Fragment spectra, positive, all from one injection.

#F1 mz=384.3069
320.2959 5 [C21H38NO+ (loss of CH2O2 + H2O)]
133.1016 6
132.1010 100 [C6H14NO2+]
130.0858 7 [C6H12NO2+]
109.0999 13 [C8H13+]
107.0842 5 [C8H11+]
95.0844 22 [C7H11+]
Ion formula probably C22H42NO4+. Retention 676 s.

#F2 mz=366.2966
364.3057 9
363.1896 5
362.3391 6
335.3126 7
327.0793 12
324.3252 9
321.3061 7
282.1046 7
277.2460 5
220.0875 11
217.1920 7 [C16H25+ (loss of C6H15NO3)]
201.1645 6 [C15H21+ (loss of C7H19NO3)]
195.0638 8
192.0905 7
185.0425 7
182.1543 7 [C11H20NO+ (loss of C11H20O2)]
175.0345 9
171.1154 6 [C13H15+ (loss of C9H25NO3)]
161.1309 7 [C12H17+]
160.0271 6
153.1241 7
147.1138 11
135.1139 6
135.0809 7 [C9H11O+]
133.1012 22
132.1006 100 [C6H14NO2+]
131.1181 7
123.1178 16 [C9H15+]
121.1011 13 [C9H13+]
120.0789 5 [C8H10N+]
117.0182 11
110.0591 6 [C6H8NO+]
109.1006 36 [C8H13+]
105.0707 7 [C8H9+]
96.0866 5
95.0842 36 [C7H11+]
Composition C22H40NO3+; not identified further. Retention 679 s.

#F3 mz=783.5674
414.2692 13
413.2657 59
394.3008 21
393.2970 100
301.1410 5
Unassigned. Retention 869 s.

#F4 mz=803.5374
467.2462 4
414.2690 31
413.2658 100
301.1402 9
226.9517 12
175.0336 6 [C8H8NaO3+]
166.0912 5
144.0779 6
133.0845 8
Composition C48H76NaO8+; not identified further. Retention 870 s.

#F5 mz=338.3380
338.3416 44 [C22H44NO+ precursor]
322.3192 5
321.3149 21 [C22H41O+ (loss of NH3)]
304.3070 5
303.3043 18 [C22H39+ (loss of H2O + NH3)]
212.2006 6 [C13H26NO+ (loss of C9H18)]
198.1851 5 [C12H24NO+ (loss of C10H20)]
191.1792 7
184.1695 7 [C11H22NO+ (loss of C11H22)]
177.1636 8 [C13H21+ (loss of C9H23NO)]
170.1542 7 [C10H20NO+ (loss of C12H24)]
167.1432 6 [C11H19O+ (loss of C11H25N)]
163.1482 15 [C12H19+ (loss of C10H25NO)]
156.1379 9 [C9H18NO+ (loss of C13H26)]
153.1269 9 [C10H17O+ (loss of C12H27N)]
149.1316 23 [C11H17+ (loss of C11H27NO)]
142.1220 17 [C8H16NO+ (loss of C14H28)]
139.1111 17 [C9H15O+ (loss of C13H29N)]
137.1319 7 [C10H17+]
135.1162 38 [C10H15+]
128.1064 27 [C7H14NO+]
125.1320 13 [C9H17+]
125.0951 22 [C8H13O+]
123.1160 19 [C9H15+]
121.1003 36 [C9H13+]
114.0904 44 [C6H12NO+]
111.1157 40 [C8H15+]
111.0794 29 [C7H11O+]
109.1001 34 [C8H13+]
107.0845 31 [C8H11+]
100.1112 5 [C6H14N+]
100.0745 41 [C5H10NO+]
98.1027 8
97.0999 100 [C7H13+]
97.0635 36 [C6H9O+]
95.0843 62 [C7H11+]
Composition C22H44NO+; not identified further. Class: Fatty Acyls. Retention 871 s.

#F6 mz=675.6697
339.3450 22
338.3416 100 [C22H44NO+]
321.3147 16 [C22H41O+]
303.3040 7 [C22H39+]
135.1157 5 [C10H15+]
111.1159 4 [C8H15+]
109.1002 4 [C8H13+]
97.0997 7 [C7H13+]
Composition C44H87N2O2+; not identified further. Retention 873 s.

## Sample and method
Organism: Photorhabdus or Xenorhabdus
Instrument: impact
Preparation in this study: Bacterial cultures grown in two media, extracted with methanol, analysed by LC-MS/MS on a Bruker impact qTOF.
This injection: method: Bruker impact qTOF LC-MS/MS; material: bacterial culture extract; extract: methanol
Dataset: PhotoXeno Thai screen
